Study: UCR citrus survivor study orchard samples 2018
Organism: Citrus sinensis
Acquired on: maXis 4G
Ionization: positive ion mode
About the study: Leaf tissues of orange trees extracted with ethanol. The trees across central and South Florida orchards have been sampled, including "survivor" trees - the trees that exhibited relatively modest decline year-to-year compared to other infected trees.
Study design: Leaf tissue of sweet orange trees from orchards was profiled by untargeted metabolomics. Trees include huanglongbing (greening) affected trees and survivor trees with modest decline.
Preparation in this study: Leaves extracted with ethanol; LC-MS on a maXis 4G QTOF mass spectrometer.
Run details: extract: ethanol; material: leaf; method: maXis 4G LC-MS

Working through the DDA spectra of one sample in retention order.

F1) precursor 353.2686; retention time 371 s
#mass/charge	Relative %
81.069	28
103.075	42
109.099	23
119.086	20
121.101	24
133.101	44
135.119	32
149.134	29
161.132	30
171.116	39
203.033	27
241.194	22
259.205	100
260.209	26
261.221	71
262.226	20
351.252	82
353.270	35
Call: Composition C21H37O4+; not identified further. (p = 0.95).
Fragment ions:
  353.270 = precursor
  261.221 = C18H29O+ loss of C3H8O3
  259.205 = C18H27O+ loss of C3H10O3
  241.194 = C18H25+
  171.116 = C13H15+
  161.132 = C12H17+
  133.101 = C10H13+
  121.101 = C9H13+
  119.086 = C9H11+
  103.075 = C5H11O2+
  81.069 = C6H9+

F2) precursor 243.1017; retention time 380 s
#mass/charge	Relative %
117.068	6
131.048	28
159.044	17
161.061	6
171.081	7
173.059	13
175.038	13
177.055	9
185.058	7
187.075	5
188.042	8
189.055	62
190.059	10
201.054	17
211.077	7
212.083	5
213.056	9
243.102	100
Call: Composition C15H15O3+; not identified further. Class: Coumarins and derivatives. (p = 1.00).
Fragment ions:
  243.102 = precursor
  213.056 = C13H9O3+ loss of C2H6
  201.054 = C12H9O3+ loss of C3H6
  189.055 = C11H9O3+ loss of C4H6
  187.075 = C12H11O2+ loss of C3H4O
  177.055 = C10H9O3+ loss of C5H6
  175.038 = C10H7O3+ loss of C5H8
  173.059 = C11H9O2+ loss of C4H6O
  171.081 = C12H11O+ loss of C3H4O2
  159.044 = C10H7O2+ loss of C5H8O

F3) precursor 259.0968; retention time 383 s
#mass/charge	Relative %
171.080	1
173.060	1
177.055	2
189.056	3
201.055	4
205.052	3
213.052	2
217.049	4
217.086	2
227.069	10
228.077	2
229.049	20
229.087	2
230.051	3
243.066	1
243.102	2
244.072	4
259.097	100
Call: Composition C15H15O4+; not identified further. (p = 1.00).
Fragment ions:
  259.097 = precursor
  244.072 = C14H12O4+•
  243.066 = C14H11O4+ loss of CH4
  229.087 = C14H13O3+ loss of CH2O
  229.049 = C13H9O4+ loss of C2H6
  227.069 = C14H11O3+ loss of CH4O
  217.086 = C13H13O3+ loss of C2H2O
  217.049 = C12H9O4+ loss of C3H6
  201.055 = C12H9O3+ loss of C3H6O
  177.055 = C10H9O3+ loss of C5H6O
  173.060 = C11H9O2+ loss of C4H6O2
  171.080 = C12H11O+ loss of C3H4O3

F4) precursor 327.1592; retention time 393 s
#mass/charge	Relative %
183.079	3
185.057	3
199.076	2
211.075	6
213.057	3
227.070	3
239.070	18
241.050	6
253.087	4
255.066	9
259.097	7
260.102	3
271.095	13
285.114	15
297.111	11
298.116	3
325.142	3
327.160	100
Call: Ion C20H23O4+, likely [M+H]+ of C20H22O4; structure open. (p = 0.95).
Possible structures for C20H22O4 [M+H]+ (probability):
  Dentatin, C=CC(C)(C)c1c2c(c(OC)c3ccc(=O)oc13)C=CC(C)(C)O2, p=29%
  C=CC(C)(C)c1c(OC)c2c(c3ccc(=O)oc13)OC(C)(C)C=C2, p=17%
  none of these, p=54%
Fragment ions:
  327.160 = precursor
  297.111 = C18H17O4+ loss of C2H6
  271.095 = C16H15O4+ loss of C4H8
  259.097 = C15H15O4+ loss of C5H8
  255.066 = C15H11O4+ loss of C5H12
  253.087 = C16H13O3+ loss of C4H10O
  241.050 = C14H9O4+ loss of C6H14
  239.070 = C15H11O3+ loss of C5H12O
  227.070 = C14H11O3+
  211.075 = C14H11O2+
  199.076 = C13H11O2+

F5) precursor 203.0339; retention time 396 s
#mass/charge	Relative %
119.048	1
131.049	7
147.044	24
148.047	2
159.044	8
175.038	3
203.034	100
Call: Composition C11H7O4+; not identified further. (p = 1.00).
Fragment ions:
  203.034 = precursor
  175.038 = C10H7O3+ loss of CO
  159.044 = C10H7O2+ loss of CO2
  147.044 = C9H7O2+ loss of C2O2
  131.049 = C9H7O+ loss of C2O3

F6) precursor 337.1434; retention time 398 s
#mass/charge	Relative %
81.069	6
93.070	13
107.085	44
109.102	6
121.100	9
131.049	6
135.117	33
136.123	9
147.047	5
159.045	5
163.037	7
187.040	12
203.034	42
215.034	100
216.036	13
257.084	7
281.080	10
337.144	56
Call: Composition C21H21O4+; not identified further. (p = 1.00).
Fragment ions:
  337.144 = precursor
  281.080 = C17H13O4+ loss of C4H8
  215.034 = C12H7O4+
  203.034 = C11H7O4+
  187.040 = C11H7O3+
  159.045 = C10H7O2+
  135.117 = C10H15+
  131.049 = C9H7O+
  121.100 = C9H13+
  109.102 = C8H13+
  107.085 = C8H11+
  93.070 = C7H9+
  81.069 = C6H9+

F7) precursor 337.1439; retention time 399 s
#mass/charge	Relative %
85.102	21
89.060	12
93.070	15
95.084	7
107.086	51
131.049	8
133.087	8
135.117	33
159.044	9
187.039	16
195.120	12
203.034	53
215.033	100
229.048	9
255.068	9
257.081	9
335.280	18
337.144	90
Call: Composition C21H21O4+; not identified further. (p = 1.00).
Fragment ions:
  337.144 = precursor
  257.081 = C15H13O4+ loss of C6H8
  215.033 = C12H7O4+
  203.034 = C11H7O4+
  187.039 = C11H7O3+
  159.044 = C10H7O2+
  135.117 = C10H15+
  131.049 = C9H7O+
  107.086 = C8H11+
  93.070 = C7H9+
  85.102 = C6H13+

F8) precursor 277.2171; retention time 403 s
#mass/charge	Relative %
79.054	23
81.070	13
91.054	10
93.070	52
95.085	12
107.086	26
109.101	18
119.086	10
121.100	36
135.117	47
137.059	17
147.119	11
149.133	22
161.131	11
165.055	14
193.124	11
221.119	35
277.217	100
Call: Composition C18H29O2+; not identified further. (p = 1.00).
Fragment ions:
  277.217 = precursor
  137.059 = C8H9O2+
  135.117 = C10H15+
  121.100 = C9H13+
  119.086 = C9H11+
  109.101 = C8H13+
  107.086 = C8H11+
  95.085 = C7H11+
  93.070 = C7H9+
  91.054 = C7H7+
  81.070 = C6H9+
  79.054 = C6H7+

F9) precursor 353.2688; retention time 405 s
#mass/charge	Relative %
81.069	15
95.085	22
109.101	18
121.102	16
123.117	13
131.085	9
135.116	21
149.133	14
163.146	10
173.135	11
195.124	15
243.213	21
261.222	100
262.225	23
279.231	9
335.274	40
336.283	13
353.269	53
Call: Ion C21H37O4+, likely [M+H]+ of C21H36O4; structure open. (p = 0.96).
Fragment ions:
  353.269 = precursor
  279.231 = C18H31O2+ loss of C3H6O2
  261.222 = C18H29O+ loss of C3H8O3
  149.133 = C11H17+
  135.116 = C10H15+
  131.085 = C10H11+
  123.117 = C9H15+
  121.102 = C9H13+
  109.101 = C8H13+
  95.085 = C7H11+
  81.069 = C6H9+

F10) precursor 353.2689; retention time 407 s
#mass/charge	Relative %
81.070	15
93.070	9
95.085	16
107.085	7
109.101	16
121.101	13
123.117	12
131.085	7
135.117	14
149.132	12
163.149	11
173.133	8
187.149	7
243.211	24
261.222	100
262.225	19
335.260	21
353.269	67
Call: Ion C21H37O4+, likely [M+H]+ of C21H36O4; structure open. (p = 1.00).
Fragment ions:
  353.269 = precursor
  335.260 = C21H35O3+ loss of H2O
  261.222 = C18H29O+ loss of C3H8O3
  243.211 = C18H27+
  187.149 = C14H19+
  173.133 = C13H17+
  163.149 = C12H19+
  149.132 = C11H17+
  135.117 = C10H15+
  131.085 = C10H11+
  123.117 = C9H15+
  121.101 = C9H13+
  109.101 = C8H13+
  107.085 = C8H11+
  95.085 = C7H11+
  93.070 = C7H9+
  81.070 = C6H9+

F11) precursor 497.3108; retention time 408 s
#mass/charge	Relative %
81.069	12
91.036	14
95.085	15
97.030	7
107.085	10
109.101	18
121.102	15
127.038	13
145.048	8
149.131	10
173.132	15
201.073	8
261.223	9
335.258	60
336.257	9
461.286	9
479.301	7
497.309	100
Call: Composition C27H45O8+; not identified further. (p = 0.96).
Fragment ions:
  497.309 = precursor
  479.301 = C27H43O7+ loss of H2O
  335.258 = C21H35O3+
  261.223 = C18H29O+
  173.132 = C13H17+
  145.048 = C6H9O4+
  121.102 = C9H13+
  109.101 = C8H13+
  107.085 = C8H11+
  95.085 = C7H11+

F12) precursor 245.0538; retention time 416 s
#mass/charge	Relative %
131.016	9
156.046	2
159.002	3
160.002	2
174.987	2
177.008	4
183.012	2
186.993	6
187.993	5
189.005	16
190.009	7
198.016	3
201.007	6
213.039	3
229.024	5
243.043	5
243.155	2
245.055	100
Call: No confident match or formula.

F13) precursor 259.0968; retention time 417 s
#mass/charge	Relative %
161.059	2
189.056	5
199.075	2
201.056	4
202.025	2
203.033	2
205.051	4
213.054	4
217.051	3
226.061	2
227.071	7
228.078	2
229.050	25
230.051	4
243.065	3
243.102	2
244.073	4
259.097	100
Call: Ion C15H15O4+, likely [M+H]+ of C15H14O4; structure open. (p = 0.90).
Possible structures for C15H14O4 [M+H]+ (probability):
  Xanthoxyletin, COc1c2c(cc3oc(=O)ccc13)OC(C)(C)C=C2, p=24%
  5-Methoxyseselin, COc1cc2c(c3oc(=O)ccc13)C=CC(C)(C)O2, p=7%
  none of these, p=69%
Fragment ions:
  259.097 = precursor
  244.073 = C14H12O4+•
  243.065 = C14H11O4+ loss of CH4
  229.050 = C13H9O4+ loss of C2H6
  227.071 = C14H11O3+ loss of CH4O
  213.054 = C13H9O3+ loss of C2H6O
  203.033 = C11H7O4+ loss of C4H8
  201.056 = C12H9O3+ loss of C3H6O
  199.075 = C13H11O2+ loss of C2H4O2
  161.059 = C10H9O2+ loss of C5H6O2

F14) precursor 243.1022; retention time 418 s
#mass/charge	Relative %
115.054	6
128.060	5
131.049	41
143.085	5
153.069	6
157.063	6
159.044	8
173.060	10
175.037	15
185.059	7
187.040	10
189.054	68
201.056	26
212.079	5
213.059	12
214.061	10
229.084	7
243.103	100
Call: Composition C15H15O3+; not identified further. (p = 1.00).
Fragment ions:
  243.103 = precursor
  189.054 = C11H9O3+ loss of C4H6
  185.059 = C12H9O2+ loss of C3H6O
  173.060 = C11H9O2+ loss of C4H6O
  159.044 = C10H7O2+ loss of C5H8O
  153.069 = C12H9+ loss of C3H6O3
  143.085 = C11H11+
  131.049 = C9H7O+
  115.054 = C9H7+

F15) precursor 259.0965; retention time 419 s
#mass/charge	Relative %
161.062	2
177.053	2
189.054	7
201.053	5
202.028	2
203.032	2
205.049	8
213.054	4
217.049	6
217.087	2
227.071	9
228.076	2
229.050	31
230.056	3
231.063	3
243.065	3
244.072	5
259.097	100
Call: Ion C15H15O4+, likely [M+H]+ of C15H14O4; structure open. Class: Coumarins and derivatives. (p = 0.90).
Possible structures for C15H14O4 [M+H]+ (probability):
  Xanthoxyletin, COc1c2c(cc3oc(=O)ccc13)OC(C)(C)C=C2, p=24%
  5-Methoxyseselin, COc1cc2c(c3oc(=O)ccc13)C=CC(C)(C)O2, p=7%
  none of these, p=69%
Fragment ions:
  259.097 = precursor
  244.072 = C14H12O4+•
  243.065 = C14H11O4+ loss of CH4
  230.056 = C13H10O4+•
  229.050 = C13H9O4+ loss of C2H6
  227.071 = C14H11O3+ loss of CH4O
  217.087 = C13H13O3+ loss of C2H2O
  217.049 = C12H9O4+ loss of C3H6
  213.054 = C13H9O3+ loss of C2H6O
  205.049 = C11H9O4+ loss of C4H6
  189.054 = C11H9O3+ loss of C4H6O

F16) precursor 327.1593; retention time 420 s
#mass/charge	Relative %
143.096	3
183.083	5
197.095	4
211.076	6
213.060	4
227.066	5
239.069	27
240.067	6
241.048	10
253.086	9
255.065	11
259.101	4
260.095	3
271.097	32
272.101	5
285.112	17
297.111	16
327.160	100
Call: Composition C20H23O4+; not identified further. (p = 1.00).
Fragment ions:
  297.111 = C18H17O4+ loss of C2H6
  285.112 = C17H17O4+ loss of C3H6
  271.097 = C16H15O4+ loss of C4H8
  255.065 = C15H11O4+ loss of C5H12
  253.086 = C16H13O3+ loss of C4H10O
  241.048 = C14H9O4+ loss of C6H14
  239.069 = C15H11O3+ loss of C5H12O
  211.076 = C14H11O2+
  197.095 = C14H13O+

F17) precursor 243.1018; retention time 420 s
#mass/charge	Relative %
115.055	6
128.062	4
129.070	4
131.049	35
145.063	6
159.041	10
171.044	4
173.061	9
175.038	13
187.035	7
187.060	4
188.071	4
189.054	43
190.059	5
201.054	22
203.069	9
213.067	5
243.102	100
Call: Composition C15H15O3+; not identified further. (p = 1.00).
Fragment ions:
  243.102 = precursor
  203.069 = C12H11O3+ loss of C3H4
  201.054 = C12H9O3+ loss of C3H6
  189.054 = C11H9O3+ loss of C4H6
  175.038 = C10H7O3+ loss of C5H8
  171.044 = C11H7O2+ loss of C4H8O
  131.049 = C9H7O+
  129.070 = C10H9+
  115.055 = C9H7+

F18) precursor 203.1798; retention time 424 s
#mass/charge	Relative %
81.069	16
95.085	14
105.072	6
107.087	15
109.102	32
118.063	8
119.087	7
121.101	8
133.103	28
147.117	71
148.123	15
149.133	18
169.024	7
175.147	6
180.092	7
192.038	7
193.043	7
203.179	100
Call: Composition C15H23+; not identified further. (p = 1.00).
Fragment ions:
  203.179 = precursor
  175.147 = C13H19+ loss of C2H4
  149.133 = C11H17+ loss of C4H6
  147.117 = C11H15+ loss of C4H8
  121.101 = C9H13+ loss of C6H10
  95.085 = C7H11+
  81.069 = C6H9+

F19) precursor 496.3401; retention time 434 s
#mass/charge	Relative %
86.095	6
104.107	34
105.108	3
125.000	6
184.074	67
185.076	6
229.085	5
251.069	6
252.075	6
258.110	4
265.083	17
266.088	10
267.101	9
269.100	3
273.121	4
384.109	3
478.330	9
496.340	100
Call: [M+H]+ of LPC 16:0, C24H50NO7P (rule-based lipid annotation).
Fragment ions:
  496.340 = precursor
  478.330 = C24H49NO6P+ loss of H2O
  265.083 = C10H18O6P+
  258.110 = C8H21NO6P+
  184.074 = C5H15NO4P+
  125.000 = C2H6O4P+
  104.107 = C5H14NO+
  86.095 = C5H12N+

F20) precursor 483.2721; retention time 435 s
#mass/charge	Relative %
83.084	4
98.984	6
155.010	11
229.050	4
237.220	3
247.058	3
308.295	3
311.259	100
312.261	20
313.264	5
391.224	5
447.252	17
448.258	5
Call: Ion C22H44O9P+, likely [M+H]+ of C22H43O9P; structure open. Class: Glycerophospholipids. (p = 0.95).
Fragment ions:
  447.252 = C22H40O7P+ loss of 2 H2O
  391.224 = C19H36O6P+ loss of C3H8O3
  311.259 = C19H35O3+
  155.010 = C3H8O5P+
  98.984 = H4O4P+
